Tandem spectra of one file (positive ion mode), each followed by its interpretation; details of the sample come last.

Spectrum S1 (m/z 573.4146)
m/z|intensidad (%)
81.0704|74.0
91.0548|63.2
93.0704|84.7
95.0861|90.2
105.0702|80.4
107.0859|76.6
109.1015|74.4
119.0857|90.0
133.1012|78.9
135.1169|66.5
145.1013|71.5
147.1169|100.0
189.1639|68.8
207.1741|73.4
Composition C35H57O6+; not identified further. Collision energy 27.5.
Peaks: 207.1741: C14H23O+; 189.1639: C14H21+; 147.1169: C11H15+; 145.1013: C11H13+; 135.1169: C10H15+; 133.1012: C10H13+; 119.0857: C9H11+; 109.1015: C8H13+; 107.0859: C8H11+; 105.0702: C8H9+; 95.0861: C7H11+; 93.0704: C7H9+; 91.0548: C7H7+; 81.0704: C6H9+

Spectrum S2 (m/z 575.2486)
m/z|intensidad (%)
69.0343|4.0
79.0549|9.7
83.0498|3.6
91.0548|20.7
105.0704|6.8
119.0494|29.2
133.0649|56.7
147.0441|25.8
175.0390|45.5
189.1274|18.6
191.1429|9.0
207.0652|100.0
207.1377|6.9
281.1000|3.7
Composition C30H39O11+; not identified further. Collision energy 27.5.
Peaks: 207.1377: C13H19O2+; 207.0652: C11H11O4+; 191.1429: C13H19O+; 189.1274: C13H17O+; 175.0390: C10H7O3+; 147.0441: C9H7O2+; 133.0649: C9H9O+; 119.0494: C8H7O+; 105.0704: C8H9+; 91.0548: C7H7+; 79.0549: C6H7+; 69.0343: C4H5O+

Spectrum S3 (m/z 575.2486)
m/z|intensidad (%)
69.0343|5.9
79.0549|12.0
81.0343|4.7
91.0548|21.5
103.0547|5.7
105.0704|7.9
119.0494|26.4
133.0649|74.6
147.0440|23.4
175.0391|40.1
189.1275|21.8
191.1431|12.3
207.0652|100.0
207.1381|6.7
Composition C30H39O11+; not identified further. Collision energy 27.5.
Peaks: 207.1381: C13H19O2+; 207.0652: C11H11O4+; 191.1431: C13H19O+; 189.1275: C13H17O+; 175.0391: C10H7O3+; 147.0440: C9H7O2+; 133.0649: C9H9O+; 119.0494: C8H7O+; 105.0704: C8H9+; 103.0547: C8H7+; 91.0548: C7H7+; 81.0343: C5H5O+; 79.0549: C6H7+; 69.0343: C4H5O+

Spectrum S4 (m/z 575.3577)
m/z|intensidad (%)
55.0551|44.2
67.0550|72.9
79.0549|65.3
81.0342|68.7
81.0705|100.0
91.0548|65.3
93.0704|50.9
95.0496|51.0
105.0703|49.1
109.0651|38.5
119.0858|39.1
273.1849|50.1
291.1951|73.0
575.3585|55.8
Composition C33H51O8+; not identified further. Collision energy 27.5.
Peaks: 575.3585: C33H51O8+ (precursor); 291.1951: C18H27O3+; 273.1849: C18H25O2+; 119.0858: C9H11+; 109.0651: C7H9O+; 105.0703: C8H9+; 95.0496: C6H7O+; 93.0704: C7H9+; 91.0548: C7H7+; 81.0705: C6H9+; 81.0342: C5H5O+; 79.0549: C6H7+; 67.0550: C5H7+; 55.0551: C4H7+

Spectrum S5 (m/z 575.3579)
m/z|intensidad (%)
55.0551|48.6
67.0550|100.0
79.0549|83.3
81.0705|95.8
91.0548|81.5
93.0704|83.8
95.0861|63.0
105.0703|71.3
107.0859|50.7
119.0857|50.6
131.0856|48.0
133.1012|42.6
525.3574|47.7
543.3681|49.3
Composition C33H51O8+; not identified further. Collision energy 27.5.
Peaks: 133.1012: C10H13+; 131.0856: C10H11+; 119.0857: C9H11+; 107.0859: C8H11+; 105.0703: C8H9+; 95.0861: C7H11+; 93.0704: C7H9+; 91.0548: C7H7+; 81.0705: C6H9+; 79.0549: C6H7+; 67.0550: C5H7+; 55.0551: C4H7+

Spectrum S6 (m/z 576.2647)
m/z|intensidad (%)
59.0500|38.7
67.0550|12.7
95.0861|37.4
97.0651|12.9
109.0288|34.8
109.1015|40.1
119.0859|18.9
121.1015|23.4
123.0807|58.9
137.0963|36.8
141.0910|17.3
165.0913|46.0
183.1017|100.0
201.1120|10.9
C26H42NO13+; most likely C26H38O13 as [M+NH4]+. No structure assigned. Collision energy 27.5.
Peaks: 201.1120: C10H17O4+; 183.1017: C10H15O3+; 165.0913: C10H13O2+; 141.0910: C8H13O2+; 137.0963: C9H13O+; 123.0807: C8H11O+; 121.1015: C9H13+; 119.0859: C9H11+; 109.1015: C8H13+; 109.0288: C6H5O2+; 97.0651: C6H9O+; 95.0861: C7H11+; 67.0550: C5H7+; 59.0500: C3H7O+

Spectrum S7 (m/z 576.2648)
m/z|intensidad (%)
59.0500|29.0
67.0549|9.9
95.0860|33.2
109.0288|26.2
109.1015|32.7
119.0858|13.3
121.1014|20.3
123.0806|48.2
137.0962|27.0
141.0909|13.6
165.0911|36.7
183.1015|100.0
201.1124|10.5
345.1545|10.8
C26H42NO13+; most likely C26H38O13 as [M+NH4]+. No structure assigned. Collision energy 27.5.
Peaks: 345.1545: C16H25O8+; 201.1124: C10H17O4+; 183.1015: C10H15O3+; 165.0911: C10H13O2+; 141.0909: C8H13O2+; 137.0962: C9H13O+; 123.0806: C8H11O+; 121.1014: C9H13+; 119.0858: C9H11+; 109.1015: C8H13+; 109.0288: C6H5O2+; 95.0860: C7H11+; 67.0549: C5H7+; 59.0500: C3H7O+

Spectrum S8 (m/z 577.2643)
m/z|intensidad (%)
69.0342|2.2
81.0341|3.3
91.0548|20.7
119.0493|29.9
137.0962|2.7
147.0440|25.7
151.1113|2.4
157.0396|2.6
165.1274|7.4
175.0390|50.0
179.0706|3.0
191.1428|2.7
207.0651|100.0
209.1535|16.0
Composition C30H41O11+; not identified further. Collision energy 27.5.
Peaks: 209.1535: C13H21O2+; 207.0651: C11H11O4+; 175.0390: C10H7O3+; 165.1274: C11H17O+; 147.0440: C9H7O2+; 119.0493: C8H7O+; 91.0548: C7H7+

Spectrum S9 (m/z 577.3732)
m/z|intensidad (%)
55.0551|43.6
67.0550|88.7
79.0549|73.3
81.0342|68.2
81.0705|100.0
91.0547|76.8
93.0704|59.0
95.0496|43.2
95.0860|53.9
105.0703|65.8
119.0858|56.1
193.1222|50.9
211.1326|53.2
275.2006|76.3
Composition C33H53O8+; not identified further. Collision energy 27.5.
Peaks: 275.2006: C18H27O2+; 211.1326: C12H19O3+; 193.1222: C12H17O2+; 119.0858: C9H11+; 105.0703: C8H9+; 95.0860: C7H11+; 95.0496: C6H7O+; 93.0704: C7H9+; 91.0547: C7H7+; 81.0705: C6H9+; 81.0342: C5H5O+; 79.0549: C6H7+; 67.0550: C5H7+; 55.0551: C4H7+

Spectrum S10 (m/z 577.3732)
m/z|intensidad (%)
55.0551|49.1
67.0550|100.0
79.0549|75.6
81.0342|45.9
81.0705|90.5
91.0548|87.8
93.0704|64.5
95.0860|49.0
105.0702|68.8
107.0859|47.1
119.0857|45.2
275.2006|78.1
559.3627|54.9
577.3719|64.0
Composition C33H53O8+; not identified further. Collision energy 27.5.
Peaks: 577.3719: C33H53O8+ (precursor); 559.3627: C33H51O7+; 275.2006: C18H27O2+; 119.0857: C9H11+; 107.0859: C8H11+; 105.0702: C8H9+; 95.0860: C7H11+; 93.0704: C7H9+; 91.0548: C7H7+; 81.0705: C6H9+; 81.0342: C5H5O+; 79.0549: C6H7+; 67.0550: C5H7+; 55.0551: C4H7+

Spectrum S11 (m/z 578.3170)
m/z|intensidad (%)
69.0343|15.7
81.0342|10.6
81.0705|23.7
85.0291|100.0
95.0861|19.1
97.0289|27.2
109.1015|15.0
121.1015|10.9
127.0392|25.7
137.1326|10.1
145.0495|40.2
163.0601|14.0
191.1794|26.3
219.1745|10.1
C27H48NO12+; most likely C27H44O12 as [M+NH4]+. No structure assigned. Collision energy 27.5.
Peaks: 219.1745: C15H23O+; 191.1794: C14H23+; 163.0601: C6H11O5+; 145.0495: C6H9O4+; 137.1326: C10H17+; 127.0392: C6H7O3+; 121.1015: C9H13+; 109.1015: C8H13+; 97.0289: C5H5O2+; 95.0861: C7H11+; 85.0291: C4H5O2+; 81.0705: C6H9+; 81.0342: C5H5O+; 69.0343: C4H5O+

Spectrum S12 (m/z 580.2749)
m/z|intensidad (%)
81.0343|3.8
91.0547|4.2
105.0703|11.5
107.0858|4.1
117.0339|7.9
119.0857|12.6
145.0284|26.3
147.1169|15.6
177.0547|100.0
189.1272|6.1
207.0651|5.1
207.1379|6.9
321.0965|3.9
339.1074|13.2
C29H42NO11+; most likely C29H38O11 as [M+NH4]+. No structure assigned. Likely class: Prenol lipids. Collision energy 27.5.
Peaks: 339.1074: C16H19O8+; 207.1379: C13H19O2+; 207.0651: C11H11O4+; 189.1272: C13H17O+; 177.0547: C10H9O3+; 147.1169: C11H15+; 145.0284: C9H5O2+; 119.0857: C9H11+; 117.0339: C8H5O+; 107.0858: C8H11+; 105.0703: C8H9+; 91.0547: C7H7+

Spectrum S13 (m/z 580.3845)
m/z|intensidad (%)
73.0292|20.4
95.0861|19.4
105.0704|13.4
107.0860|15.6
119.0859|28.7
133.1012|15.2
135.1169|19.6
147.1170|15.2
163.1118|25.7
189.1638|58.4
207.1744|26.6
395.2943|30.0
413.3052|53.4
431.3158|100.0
C32H54NO8+; most likely C32H50O8 as [M+NH4]+. No structure assigned. Collision energy 27.5.
Peaks: 431.3158: C27H43O4+; 413.3052: C27H41O3+; 207.1744: C14H23O+; 189.1638: C14H21+; 163.1118: C11H15O+; 147.1170: C11H15+; 135.1169: C10H15+; 133.1012: C10H13+; 119.0859: C9H11+; 107.0860: C8H11+; 105.0704: C8H9+; 95.0861: C7H11+; 73.0292: C3H5O2+

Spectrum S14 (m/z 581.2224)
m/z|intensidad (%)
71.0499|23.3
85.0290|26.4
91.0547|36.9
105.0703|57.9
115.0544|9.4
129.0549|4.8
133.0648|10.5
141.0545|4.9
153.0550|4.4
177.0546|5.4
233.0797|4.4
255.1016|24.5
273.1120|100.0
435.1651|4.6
C28H37O13+; most likely C28H36O13 as [M+H]+. No structure assigned. Likely class: Flavonoids. Collision energy 27.5.
Peaks: 435.1651: C22H27O9+; 273.1120: C16H17O4+; 255.1016: C16H15O3+; 177.0546: C10H9O3+; 153.0550: C8H9O3+; 141.0545: C7H9O3+; 133.0648: C9H9O+; 129.0549: C6H9O3+; 115.0544: C9H7+; 105.0703: C8H9+; 91.0547: C7H7+; 85.0290: C4H5O2+; 71.0499: C4H7O+

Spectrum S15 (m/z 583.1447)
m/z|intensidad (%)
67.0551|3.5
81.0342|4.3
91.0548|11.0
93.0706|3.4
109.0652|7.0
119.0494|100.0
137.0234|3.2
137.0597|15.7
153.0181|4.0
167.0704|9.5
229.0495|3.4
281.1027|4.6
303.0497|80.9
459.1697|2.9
Composition C29H27O13+; not identified further. Likely class: Flavonoids. Collision energy 27.5.
Peaks: 303.0497: C15H11O7+; 281.1027: C14H17O6+; 167.0704: C9H11O3+; 153.0181: C7H5O4+; 137.0597: C8H9O2+; 119.0494: C8H7O+; 109.0652: C7H9O+; 91.0548: C7H7+; 81.0342: C5H5O+

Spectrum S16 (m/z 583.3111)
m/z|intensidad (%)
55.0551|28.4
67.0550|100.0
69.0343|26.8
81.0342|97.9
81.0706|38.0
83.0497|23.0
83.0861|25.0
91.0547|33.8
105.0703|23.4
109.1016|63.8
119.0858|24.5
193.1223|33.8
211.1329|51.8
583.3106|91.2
Composition C30H47O11+; not identified further. Collision energy 27.5.
Peaks: 583.3106: C30H47O11+ (precursor); 211.1329: C12H19O3+; 193.1223: C12H17O2+; 119.0858: C9H11+; 109.1016: C8H13+; 105.0703: C8H9+; 91.0547: C7H7+; 83.0861: C6H11+; 83.0497: C5H7O+; 81.0706: C6H9+; 81.0342: C5H5O+; 69.0343: C4H5O+; 67.0550: C5H7+; 55.0551: C4H7+

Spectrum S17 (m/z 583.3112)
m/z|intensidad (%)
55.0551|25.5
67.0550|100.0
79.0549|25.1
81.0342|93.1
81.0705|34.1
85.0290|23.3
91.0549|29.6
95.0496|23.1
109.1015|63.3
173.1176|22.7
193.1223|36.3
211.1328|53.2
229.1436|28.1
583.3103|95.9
Composition C30H47O11+; not identified further. Collision energy 27.5.
Peaks: 583.3103: C30H47O11+ (precursor); 229.1436: C12H21O4+; 211.1328: C12H19O3+; 193.1223: C12H17O2+; 173.1176: C9H17O3+; 109.1015: C8H13+; 95.0496: C6H7O+; 91.0549: C7H7+; 85.0290: C4H5O2+; 81.0705: C6H9+; 81.0342: C5H5O+; 79.0549: C6H7+; 67.0550: C5H7+; 55.0551: C4H7+

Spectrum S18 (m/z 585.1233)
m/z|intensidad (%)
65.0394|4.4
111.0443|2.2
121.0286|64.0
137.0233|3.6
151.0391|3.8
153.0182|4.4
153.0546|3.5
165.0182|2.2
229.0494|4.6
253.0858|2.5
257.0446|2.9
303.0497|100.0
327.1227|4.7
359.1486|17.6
C28H25O14+; most likely C28H24O14 as [M+H]+. No structure assigned. Likely class: Flavonoids. Collision energy 27.5.
Possible structures for C28H24O14 [M+H]+ (probability): quercetin 3-(6''-p-hydroxybenzoylgalactoside), O=C(OCC1OC(Oc2c(-c3ccc(O)c(O)c3)oc3cc(O)cc(O)c3c2=O)C(O)C(O)C1O)c1ccc(O)cc1 0.13; O=C(OCC1OC(Oc2cc(O)c3c(=O)c(O)c(-c4ccc(O)c(O)c4)oc3c2)C(O)C(O)C1O)c1ccc(O)cc1 (in silico) 0.09; none of these 0.78
Peaks: 327.1227: C19H19O5+; 303.0497: C15H11O7+; 229.0494: C13H9O4+; 153.0182: C7H5O4+; 121.0286: C7H5O2+; 65.0394: C5H5+

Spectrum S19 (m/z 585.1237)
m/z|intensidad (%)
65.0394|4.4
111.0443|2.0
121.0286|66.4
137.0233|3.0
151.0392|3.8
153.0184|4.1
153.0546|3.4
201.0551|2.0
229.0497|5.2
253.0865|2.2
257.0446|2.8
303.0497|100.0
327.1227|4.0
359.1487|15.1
Composition C28H25O14+; not identified further. Likely class: Flavonoids. Collision energy 27.5.
Peaks: 327.1227: C19H19O5+; 303.0497: C15H11O7+; 229.0497: C13H9O4+; 153.0184: C7H5O4+; 121.0286: C7H5O2+; 65.0394: C5H5+

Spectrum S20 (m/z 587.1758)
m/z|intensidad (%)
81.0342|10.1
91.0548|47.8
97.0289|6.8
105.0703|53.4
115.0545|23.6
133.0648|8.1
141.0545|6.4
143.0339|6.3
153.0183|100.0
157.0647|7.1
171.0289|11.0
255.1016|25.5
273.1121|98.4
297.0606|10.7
C29H31O13+; most likely C29H30O13 as [M+H]+. No structure assigned. Likely class: Flavonoids. Collision energy 27.5.
Possible structures for C29H30O13 [M+H]+ (probability): COc1cc(OC2OC(COC(=O)c3cc(O)c(O)c(O)c3)C(O)C(O)C2O)cc(O)c1C(=O)CCc1ccccc1 (in silico) 0.20; COc1cc(O)c(C(=O)CCc2ccccc2)c(OC2OC(COC(=O)c3cc(O)c(O)c(O)c3)C(O)C(O)C2O)c1 (in silico) 0.03; none of these 0.77
Peaks: 297.0606: C13H13O8+; 273.1121: C16H17O4+; 255.1016: C16H15O3+; 171.0289: C7H7O5+; 157.0647: C11H9O+; 153.0183: C7H5O4+; 143.0339: C6H7O4+; 141.0545: C7H9O3+; 133.0648: C9H9O+; 115.0545: C9H7+; 105.0703: C8H9+; 97.0289: C5H5O2+; 91.0548: C7H7+; 81.0342: C5H5O+

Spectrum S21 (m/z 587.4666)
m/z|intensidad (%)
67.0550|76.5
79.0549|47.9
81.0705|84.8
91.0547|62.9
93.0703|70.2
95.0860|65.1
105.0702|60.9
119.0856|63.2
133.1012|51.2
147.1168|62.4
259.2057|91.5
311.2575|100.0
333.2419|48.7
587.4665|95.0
Ion formula probably C37H63O5+. Collision energy 27.5.
Peaks: 587.4665: C37H63O5+ (precursor); 333.2419: C21H33O3+; 311.2575: C19H35O3+; 259.2057: C18H27O+; 147.1168: C11H15+; 133.1012: C10H13+; 119.0856: C9H11+; 105.0702: C8H9+; 95.0860: C7H11+; 93.0703: C7H9+; 91.0547: C7H7+; 81.0705: C6H9+; 79.0549: C6H7+; 67.0550: C5H7+

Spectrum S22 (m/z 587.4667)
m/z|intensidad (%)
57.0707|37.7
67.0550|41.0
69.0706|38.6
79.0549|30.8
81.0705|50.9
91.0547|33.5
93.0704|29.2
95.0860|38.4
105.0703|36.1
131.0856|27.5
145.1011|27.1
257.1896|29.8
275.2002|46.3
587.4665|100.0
Composition C37H63O5+; not identified further. Collision energy 27.5.
Peaks: 587.4665: C37H63O5+ (precursor); 275.2002: C18H27O2+; 257.1896: C18H25O+; 145.1011: C11H13+; 131.0856: C10H11+; 105.0703: C8H9+; 95.0860: C7H11+; 93.0704: C7H9+; 91.0547: C7H7+; 81.0705: C6H9+; 79.0549: C6H7+; 69.0706: C5H9+; 67.0550: C5H7+; 57.0707: C4H9+

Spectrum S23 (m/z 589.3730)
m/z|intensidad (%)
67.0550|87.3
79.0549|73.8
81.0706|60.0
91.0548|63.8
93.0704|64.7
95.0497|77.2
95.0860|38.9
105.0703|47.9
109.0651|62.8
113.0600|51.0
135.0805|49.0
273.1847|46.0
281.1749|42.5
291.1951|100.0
Composition C34H53O8+; not identified further. Collision energy 27.5.
Peaks: 291.1951: C18H27O3+; 281.1749: C16H25O4+; 273.1847: C18H25O2+; 135.0805: C9H11O+; 113.0600: C6H9O2+; 109.0651: C7H9O+; 105.0703: C8H9+; 95.0860: C7H11+; 95.0497: C6H7O+; 93.0704: C7H9+; 91.0548: C7H7+; 81.0706: C6H9+; 79.0549: C6H7+; 67.0550: C5H7+

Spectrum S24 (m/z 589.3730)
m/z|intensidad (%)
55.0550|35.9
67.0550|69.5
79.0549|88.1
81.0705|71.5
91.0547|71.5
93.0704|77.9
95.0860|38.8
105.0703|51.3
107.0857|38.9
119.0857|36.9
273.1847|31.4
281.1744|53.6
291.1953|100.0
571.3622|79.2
Composition C34H53O8+; not identified further. Collision energy 27.5.
Peaks: 571.3622: C34H51O7+; 291.1953: C18H27O3+; 281.1744: C16H25O4+; 273.1847: C18H25O2+; 119.0857: C9H11+; 107.0857: C8H11+; 105.0703: C8H9+; 95.0860: C7H11+; 93.0704: C7H9+; 91.0547: C7H7+; 81.0705: C6H9+; 79.0549: C6H7+; 67.0550: C5H7+; 55.0550: C4H7+

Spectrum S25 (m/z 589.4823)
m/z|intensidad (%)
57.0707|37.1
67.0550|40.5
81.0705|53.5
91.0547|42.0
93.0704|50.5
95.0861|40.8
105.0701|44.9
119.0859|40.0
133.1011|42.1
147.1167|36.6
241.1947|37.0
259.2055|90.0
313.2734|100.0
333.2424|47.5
C37H65O5+; most likely C37H64O5 as [M+H]+. No structure assigned. Likely class: Glycerolipids. Collision energy 27.5.
Peaks: 333.2424: C21H33O3+; 313.2734: C19H37O3+; 259.2055: C18H27O+; 241.1947: C18H25+; 147.1167: C11H15+; 133.1011: C10H13+; 119.0859: C9H11+; 105.0701: C8H9+; 95.0861: C7H11+; 93.0704: C7H9+; 91.0547: C7H7+; 81.0705: C6H9+; 67.0550: C5H7+; 57.0707: C4H9+

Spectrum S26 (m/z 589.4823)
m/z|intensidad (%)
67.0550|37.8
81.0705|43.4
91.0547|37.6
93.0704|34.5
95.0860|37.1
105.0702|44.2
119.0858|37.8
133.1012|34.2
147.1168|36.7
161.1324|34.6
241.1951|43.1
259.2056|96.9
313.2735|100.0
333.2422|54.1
C37H65O5+; most likely C37H64O5 as [M+H]+. No structure assigned. Likely class: Glycerolipids. Collision energy 27.5.
Peaks: 333.2422: C21H33O3+; 313.2735: C19H37O3+; 259.2056: C18H27O+; 241.1951: C18H25+; 161.1324: C12H17+; 147.1168: C11H15+; 133.1012: C10H13+; 119.0858: C9H11+; 105.0702: C8H9+; 95.0860: C7H11+; 93.0704: C7H9+; 91.0547: C7H7+; 81.0705: C6H9+; 67.0550: C5H7+

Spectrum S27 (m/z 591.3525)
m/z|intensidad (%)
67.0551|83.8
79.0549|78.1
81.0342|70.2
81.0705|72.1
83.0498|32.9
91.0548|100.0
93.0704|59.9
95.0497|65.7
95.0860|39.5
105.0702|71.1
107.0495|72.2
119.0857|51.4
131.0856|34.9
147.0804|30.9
Composition C33H51O9+; not identified further. Collision energy 27.5.
Peaks: 147.0804: C10H11O+; 131.0856: C10H11+; 119.0857: C9H11+; 107.0495: C7H7O+; 105.0702: C8H9+; 95.0860: C7H11+; 95.0497: C6H7O+; 93.0704: C7H9+; 91.0548: C7H7+; 83.0498: C5H7O+; 81.0705: C6H9+; 81.0342: C5H5O+; 79.0549: C6H7+; 67.0551: C5H7+

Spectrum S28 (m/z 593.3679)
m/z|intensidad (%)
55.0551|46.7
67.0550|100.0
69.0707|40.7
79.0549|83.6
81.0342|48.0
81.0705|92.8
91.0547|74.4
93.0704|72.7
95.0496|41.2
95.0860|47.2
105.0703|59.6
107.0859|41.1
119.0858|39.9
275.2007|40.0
Composition C33H53O9+; not identified further. Collision energy 27.5.
Peaks: 275.2007: C18H27O2+; 119.0858: C9H11+; 107.0859: C8H11+; 105.0703: C8H9+; 95.0860: C7H11+; 95.0496: C6H7O+; 93.0704: C7H9+; 91.0547: C7H7+; 81.0705: C6H9+; 81.0342: C5H5O+; 79.0549: C6H7+; 69.0707: C5H9+; 67.0550: C5H7+; 55.0551: C4H7+

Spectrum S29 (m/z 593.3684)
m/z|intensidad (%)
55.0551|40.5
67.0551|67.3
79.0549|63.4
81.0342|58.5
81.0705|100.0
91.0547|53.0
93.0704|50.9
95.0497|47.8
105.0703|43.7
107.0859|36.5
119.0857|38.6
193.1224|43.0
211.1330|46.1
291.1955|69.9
Composition C33H53O9+; not identified further. Collision energy 27.5.
Peaks: 291.1955: C18H27O3+; 211.1330: C12H19O3+; 193.1224: C12H17O2+; 119.0857: C9H11+; 107.0859: C8H11+; 105.0703: C8H9+; 95.0497: C6H7O+; 93.0704: C7H9+; 91.0547: C7H7+; 81.0705: C6H9+; 81.0342: C5H5O+; 79.0549: C6H7+; 67.0551: C5H7+; 55.0551: C4H7+

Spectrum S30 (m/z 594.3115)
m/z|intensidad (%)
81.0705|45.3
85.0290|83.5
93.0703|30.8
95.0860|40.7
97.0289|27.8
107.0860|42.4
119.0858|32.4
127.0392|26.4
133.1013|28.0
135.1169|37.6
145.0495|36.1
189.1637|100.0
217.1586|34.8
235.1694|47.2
C27H48NO13+; most likely C27H44O13 as [M+NH4]+. No structure assigned. Collision energy 27.5.
Peaks: 235.1694: C15H23O2+; 217.1586: C15H21O+; 189.1637: C14H21+; 145.0495: C6H9O4+; 135.1169: C10H15+; 133.1013: C10H13+; 127.0392: C6H7O3+; 119.0858: C9H11+; 107.0860: C8H11+; 97.0289: C5H5O2+; 95.0860: C7H11+; 93.0703: C7H9+; 85.0290: C4H5O2+; 81.0705: C6H9+

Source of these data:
Study organism: Carya illinoinensis
MS platform: Q Exactive
Data set: Reference metabolome of Carya illinoinensis, several tissues, redundant spectra removed
